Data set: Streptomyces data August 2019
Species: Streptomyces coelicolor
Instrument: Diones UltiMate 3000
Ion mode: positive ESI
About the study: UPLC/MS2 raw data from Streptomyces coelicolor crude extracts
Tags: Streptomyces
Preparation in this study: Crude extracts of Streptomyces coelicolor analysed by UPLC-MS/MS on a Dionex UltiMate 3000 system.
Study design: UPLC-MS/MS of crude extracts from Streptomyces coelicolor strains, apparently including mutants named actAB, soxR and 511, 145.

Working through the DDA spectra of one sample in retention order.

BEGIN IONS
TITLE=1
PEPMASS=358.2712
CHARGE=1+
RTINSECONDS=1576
72.0817 350 C4H10N+
84.9343 58
86.0972 999 C5H12N+
125.0874 67
146.1179 562 C7H16NO2+
185.1650 833 C10H21N2O+ (C8H15NO3 lost)
213.1606 128 C11H21N2O2+ (C7H15NO2 lost)
END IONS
Ion C18H36N3O4+, likely [M+H]+ of C18H35N3O4; structure open. Likely class: Polypeptides.

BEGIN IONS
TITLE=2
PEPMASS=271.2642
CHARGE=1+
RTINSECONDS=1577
55.0554 85 C4H7+
57.0710 511 C4H9+
59.0501 49 C3H7O+
67.0551 48 C5H7+
69.0709 222 C5H9+
71.0501 24 C4H7O+
71.0865 309 C5H11+
73.0656 50 C4H9O+ (C13H26O lost)
81.0708 81 C6H9+ (C11H26O2 lost)
83.0498 16
83.0864 217 C6H11+ (C11H24O2 lost)
85.1020 149 C6H13+ (C11H22O2 lost)
89.0605 61
93.0705 48 C7H9+ (C10H26O2 lost)
95.0862 66 C7H11+ (C10H24O2 lost)
97.0656 48 C6H9O+ (C11H26O lost)
97.1019 131 C7H13+ (C10H22O2 lost)
103.0760 374 C5H11O2+ (C12H24 lost)
107.0861 42 C8H11+ (C9H24O2 lost)
109.1018 53 C8H13+ (C9H22O2 lost)
111.0807 49 C7H11O+ (C10H24O lost)
111.1173 46 C8H15+ (C9H20O2 lost)
115.0758 21 C6H11O2+ (C11H24 lost)
117.0914 208 C6H13O2+ (C11H22 lost)
121.0652 16
121.1013 26 C9H13+ (C8H22O2 lost)
125.0963 61 C8H13O+ (C9H22O lost)
131.1071 52 C7H15O2+ (C10H20 lost)
135.1168 75 C10H15+ (C7H20O2 lost)
139.1122 22 C9H15O+ (C8H20O lost)
145.1222 19
149.1328 25 C11H17+ (C6H18O2 lost)
271.2632 999 C17H35O2+ (precursor)
END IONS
Ion C17H35O2+, likely [M+H]+ of C17H34O2; structure open. Likely class: Fatty Acyls.
Structure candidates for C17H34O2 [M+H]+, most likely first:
Methyl hexadecanoate, CCCCCCCCCCCCCCCC(=O)OC: 38%
none of these: 62%

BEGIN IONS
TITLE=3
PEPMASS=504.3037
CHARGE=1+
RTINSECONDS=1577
73.0294 999 C3H5O2+
75.8893 58
89.0605 852 C4H9O2+
121.0637 55
130.9274 54
132.1556 56
133.0862 492 C6H13O3+
177.1122 74 C8H17O4+
485.6952 87
END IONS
Ion C21H46NO12+, likely [M+NH4]+ of C21H42O12; structure open. Likely class: Carboxylic acids and derivatives.

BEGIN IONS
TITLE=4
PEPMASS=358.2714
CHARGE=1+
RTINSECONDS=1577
61.9021 64
72.0816 309 C4H10N+
86.0972 999 C5H12N+
93.8776 68
124.0735 66
146.1178 299 C7H16NO2+
151.0259 68
185.1650 999 C10H21N2O+ (C8H15NO3 lost)
213.1599 91
245.1874 66 C12H25N2O3+ (C6H11NO lost)
249.2986 75
278.1667 70
END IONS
Ion C18H36N3O4+, likely [M+H]+ of C18H35N3O4; structure open. Likely class: Polypeptides.

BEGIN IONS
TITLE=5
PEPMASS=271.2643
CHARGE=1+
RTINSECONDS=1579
55.0553 99 C4H7+
57.0710 546 C4H9+
59.0500 21
67.0551 39 C5H7+
69.0709 205 C5H9+
71.0501 48 C4H7O+
71.0865 316 C5H11+
73.0656 49 C4H9O+ (C13H26O lost)
81.0707 73 C6H9+ (C11H26O2 lost)
83.0863 180 C6H11+ (C11H24O2 lost)
85.1019 174 C6H13+ (C11H22O2 lost)
89.0605 64
93.0705 25 C7H9+ (C10H26O2 lost)
95.0863 76 C7H11+ (C10H24O2 lost)
97.0655 58 C6H9O+ (C11H26O lost)
97.1018 128 C7H13+ (C10H22O2 lost)
101.0601 17
103.0760 379 C5H11O2+ (C12H24 lost)
107.0860 44 C8H11+ (C9H24O2 lost)
109.1017 47 C8H13+ (C9H22O2 lost)
111.0808 68 C7H11O+ (C10H24O lost)
111.1171 19
115.0759 22 C6H11O2+ (C11H24 lost)
117.0917 196 C6H13O2+ (C11H22 lost)
121.1013 43 C9H13+ (C8H22O2 lost)
125.0964 63 C8H13O+ (C9H22O lost)
131.1068 62 C7H15O2+ (C10H20 lost)
135.1170 52 C10H15+ (C7H20O2 lost)
145.1222 18
149.1326 50 C11H17+ (C6H18O2 lost)
153.1273 17
163.1481 16
177.1632 18
271.2633 999 C17H35O2+ (precursor)
END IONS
Ion C17H35O2+, likely [M+H]+ of C17H34O2; structure open. Likely class: Fatty Acyls.
Structure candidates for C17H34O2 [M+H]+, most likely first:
Methyl hexadecanoate, CCCCCCCCCCCCCCCC(=O)OC: 38%
none of these: 62%

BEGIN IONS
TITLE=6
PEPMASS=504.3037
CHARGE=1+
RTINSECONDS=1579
70.8863 51
73.0294 999 C3H5O2+
89.0604 736 C4H9O2+
133.0860 448 C6H13O3+
END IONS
Ion C21H46NO12+, likely [M+NH4]+ of C21H42O12; structure open. Likely class: Carboxylic acids and derivatives.

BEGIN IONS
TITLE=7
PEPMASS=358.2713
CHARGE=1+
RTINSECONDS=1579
72.0817 337 C4H10N+
72.1055 54
86.0972 933 C5H12N+
146.1179 371 C7H16NO2+
153.1624 60
185.1653 999 C10H21N2O+ (C8H15NO3 lost)
290.2468 71
END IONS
Ion C18H36N3O4+, likely [M+H]+ of C18H35N3O4; structure open.

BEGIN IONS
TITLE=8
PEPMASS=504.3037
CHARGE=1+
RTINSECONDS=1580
60.0772 40
73.0294 999 C3H5O2+
89.0606 810 C4H9O2+
99.0073 45 C4H3O3+
99.9857 48
133.0863 515 C6H13O3+
164.9297 50
177.1128 57 C8H17O4+
280.8986 63
END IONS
Ion C21H46NO12+, likely [M+NH4]+ of C21H42O12; structure open.

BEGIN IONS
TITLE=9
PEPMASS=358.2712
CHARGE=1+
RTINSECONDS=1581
51.9081 54
51.9259 57
63.0899 63
72.0817 455 C4H10N+
86.0972 999 C5H12N+
146.1179 366 C7H16NO2+
185.1649 985
232.7955 72
337.9790 72
END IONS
Ion C18H36N3O4+, likely [M+H]+ of C18H35N3O4; structure open.

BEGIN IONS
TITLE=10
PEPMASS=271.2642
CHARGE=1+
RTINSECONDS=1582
55.0553 93 C4H7+
57.0710 567 C4H9+
59.0500 44 C3H7O+
67.0551 49 C5H7+
69.0709 226 C5H9+
71.0503 23 C4H7O+
71.0865 336 C5H11+
73.0657 69 C4H9O+ (C13H26O lost)
81.0708 76 C6H9+ (C11H26O2 lost)
83.0863 181 C6H11+ (C11H24O2 lost)
85.1021 148 C6H13+ (C11H22O2 lost)
89.0603 76
95.0863 81 C7H11+ (C10H24O2 lost)
97.0654 59 C6H9O+ (C11H26O lost)
97.1020 113 C7H13+ (C10H22O2 lost)
101.0602 50 C5H9O2+ (C12H26 lost)
103.0759 416 C5H11O2+ (C12H24 lost)
107.0860 42 C8H11+ (C9H24O2 lost)
109.1018 25 C8H13+ (C9H22O2 lost)
111.0810 54 C7H11O+ (C10H24O lost)
111.1171 55 C8H15+ (C9H20O2 lost)
117.0914 208 C6H13O2+ (C11H22 lost)
121.1015 64 C9H13+ (C8H22O2 lost)
125.0963 45 C8H13O+ (C9H22O lost)
131.1068 96 C7H15O2+ (C10H20 lost)
135.1168 64 C10H15+ (C7H20O2 lost)
139.1118 44 C9H15O+ (C8H20O lost)
149.1329 23
271.2632 999 C17H35O2+ (precursor)
END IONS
Ion C17H35O2+, likely [M+H]+ of C17H34O2; structure open. Likely class: Fatty Acyls.
Structure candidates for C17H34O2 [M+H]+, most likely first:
Methyl hexadecanoate, CCCCCCCCCCCCCCCC(=O)OC: 38%
none of these: 62%

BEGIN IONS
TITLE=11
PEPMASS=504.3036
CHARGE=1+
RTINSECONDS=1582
70.0380 34
73.0294 999 C3H5O2+
89.0605 694 C4H9O2+
103.9635 37
133.0860 483 C6H13O3+
177.1127 86 C8H17O4+
205.1073 74 C9H17O5+
220.8018 40
261.7483 51
285.0113 42
330.6533 52
END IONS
Ion C21H46NO12+, likely [M+NH4]+ of C21H42O12; structure open. Likely class: Carboxylic acids and derivatives.

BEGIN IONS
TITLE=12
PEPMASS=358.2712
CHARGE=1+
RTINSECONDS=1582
72.0819 427 C4H10N+
86.0973 999 C5H12N+
89.8719 66
143.8512 67
146.1174 530
185.1654 903 C10H21N2O+ (C8H15NO3 lost)
213.1614 102 C11H21N2O2+ (C7H15NO2 lost)
END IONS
Ion C18H36N3O4+, likely [M+H]+ of C18H35N3O4; structure open.

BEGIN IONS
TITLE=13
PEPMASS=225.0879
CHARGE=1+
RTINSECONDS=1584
57.0710 100 C4H9+ (C6H4N2O4 lost)
71.0867 231
119.0607 130 C7H7N2+ (C3H6O4 lost)
133.0760 48 C8H9N2+ (C2H4O4 lost)
147.0554 999 C8H7N2O+ (C2H6O3 lost)
161.0718 42 C9H9N2O+ (CH2O2 + H2O lost)
162.0563 88 C9H8NO2+ (CH5NO2 lost)
164.0585 317 C8H8N2O2+•
175.0518 82 C9H7N2O2+ (CH6O2 lost)
179.0824 83 C9H11N2O2+ (CH2O2 lost)
END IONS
Ion C10H13N2O4+, likely [M+H]+ of C10H12N2O4; structure open.

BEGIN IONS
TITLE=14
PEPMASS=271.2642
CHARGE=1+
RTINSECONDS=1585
55.0552 69 C4H7+
57.0710 523 C4H9+
59.0502 19
69.0709 223 C5H9+
71.0502 38 C4H7O+
71.0865 249 C5H11+
73.0655 57 C4H9O+ (C13H26O lost)
81.0706 62 C6H9+ (C11H26O2 lost)
83.0500 24 C5H7O+ (C12H28O lost)
83.0864 191 C6H11+ (C11H24O2 lost)
85.1021 160 C6H13+ (C11H22O2 lost)
89.0603 57
93.0706 42 C7H9+ (C10H26O2 lost)
95.0862 76 C7H11+ (C10H24O2 lost)
97.0654 26 C6H9O+ (C11H26O lost)
97.1018 118 C7H13+ (C10H22O2 lost)
101.0604 17
103.0760 383 C5H11O2+ (C12H24 lost)
107.0861 18
109.1015 53 C8H13+ (C9H22O2 lost)
111.0809 23 C7H11O+ (C10H24O lost)
111.1176 41 C8H15+ (C9H20O2 lost)
115.0752 16
117.0915 217 C6H13O2+ (C11H22 lost)
121.0650 16
121.1016 56 C9H13+ (C8H22O2 lost)
123.1172 21
125.0967 26 C8H13O+ (C9H22O lost)
131.1068 61 C7H15O2+ (C10H20 lost)
135.1172 78 C10H15+ (C7H20O2 lost)
139.1113 25
149.1327 26 C11H17+ (C6H18O2 lost)
153.1277 17
163.1484 25
271.2632 999 C17H35O2+ (precursor)
END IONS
Ion C17H35O2+, likely [M+H]+ of C17H34O2; structure open.
Structure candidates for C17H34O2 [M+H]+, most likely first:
Methyl hexadecanoate, CCCCCCCCCCCCCCCC(=O)OC: 38%
none of these: 62%

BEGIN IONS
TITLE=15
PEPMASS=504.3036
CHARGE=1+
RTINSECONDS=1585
73.0293 999 C3H5O2+
89.0604 964 C4H9O2+
133.0862 414 C6H13O3+
177.1115 92
254.7839 65
302.9680 64
END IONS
Ion C21H46NO12+, likely [M+NH4]+ of C21H42O12; structure open. Likely class: Carboxylic acids and derivatives.

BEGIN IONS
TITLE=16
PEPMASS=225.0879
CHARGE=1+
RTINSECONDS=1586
57.0712 90 C4H9+ (C6H4N2O4 lost)
71.0867 73
85.1021 42
118.0295 38
119.0611 63 C7H7N2+ (C3H6O4 lost)
133.0761 60 C8H9N2+ (C2H4O4 lost)
147.0555 999 C8H7N2O+ (C2H6O3 lost)
161.0716 44 C9H9N2O+ (CH2O2 + H2O lost)
162.0554 74 C9H8NO2+ (CH5NO2 lost)
164.0581 354 C8H8N2O2+•
175.0511 83 C9H7N2O2+ (CH6O2 lost)
179.0824 229 C9H11N2O2+ (CH2O2 lost)
END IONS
Ion C10H13N2O4+, likely [M+H]+ of C10H12N2O4; structure open.

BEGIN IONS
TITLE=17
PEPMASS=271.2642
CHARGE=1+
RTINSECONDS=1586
55.0553 101 C4H7+
57.0710 524 C4H9+
67.0551 24 C5H7+
69.0709 206 C5H9+
71.0500 25 C4H7O+
71.0865 322 C5H11+
73.0657 47 C4H9O+ (C13H26O lost)
81.0708 58 C6H9+ (C11H26O2 lost)
83.0498 23 C5H7O+ (C12H28O lost)
83.0864 176 C6H11+ (C11H24O2 lost)
85.1019 167 C6H13+ (C11H22O2 lost)
89.0604 56
93.0706 22 C7H9+ (C10H26O2 lost)
95.0860 59 C7H11+ (C10H24O2 lost)
97.0656 58 C6H9O+ (C11H26O lost)
97.1018 117 C7H13+ (C10H22O2 lost)
101.0601 24 C5H9O2+ (C12H26 lost)
103.0760 365 C5H11O2+ (C12H24 lost)
107.0861 21 C8H11+ (C9H24O2 lost)
109.1017 19
111.0812 51 C7H11O+ (C10H24O lost)
111.1174 23 C8H15+ (C9H20O2 lost)
117.0915 224 C6H13O2+ (C11H22 lost)
121.1014 60 C9H13+ (C8H22O2 lost)
125.0964 24 C8H13O+ (C9H22O lost)
131.1068 73 C7H15O2+ (C10H20 lost)
135.1171 58 C10H15+ (C7H20O2 lost)
139.1120 52 C9H15O+ (C8H20O lost)
145.1227 18
149.1327 39 C11H17+ (C6H18O2 lost)
163.1487 18
219.2121 16
271.2633 999 C17H35O2+ (precursor)
END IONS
Ion C17H35O2+, likely [M+H]+ of C17H34O2; structure open.
Structure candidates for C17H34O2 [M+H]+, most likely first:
Methyl hexadecanoate, CCCCCCCCCCCCCCCC(=O)OC: 38%
none of these: 62%

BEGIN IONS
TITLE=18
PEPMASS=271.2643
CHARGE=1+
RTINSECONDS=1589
55.0551 78 C4H7+
57.0710 557 C4H9+
59.0502 43 C3H7O+
67.0552 26 C5H7+
69.0709 209 C5H9+
71.0865 297 C5H11+
73.0657 53 C4H9O+ (C13H26O lost)
81.0707 54 C6H9+ (C11H26O2 lost)
83.0864 207 C6H11+ (C11H24O2 lost)
85.1020 170 C6H13+ (C11H22O2 lost)
89.0602 49
93.0705 18
95.0863 91 C7H11+ (C10H24O2 lost)
97.0656 62 C6H9O+ (C11H26O lost)
97.1017 122 C7H13+ (C10H22O2 lost)
101.0600 22
103.0760 353 C5H11O2+ (C12H24 lost)
107.0859 55 C8H11+ (C9H24O2 lost)
109.1016 24 C8H13+ (C9H22O2 lost)
111.0800 19
111.1173 24 C8H15+ (C9H20O2 lost)
117.0916 198 C6H13O2+ (C11H22 lost)
121.1017 71 C9H13+ (C8H22O2 lost)
125.0962 47 C8H13O+ (C9H22O lost)
131.1067 47 C7H15O2+ (C10H20 lost)
135.1169 54 C10H15+ (C7H20O2 lost)
139.1118 25 C9H15O+ (C8H20O lost)
149.1320 35
271.2632 999 C17H35O2+ (precursor)
END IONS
Ion C17H35O2+, likely [M+H]+ of C17H34O2; structure open.
Structure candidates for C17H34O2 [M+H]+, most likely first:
Methyl hexadecanoate, CCCCCCCCCCCCCCCC(=O)OC: 38%
none of these: 62%
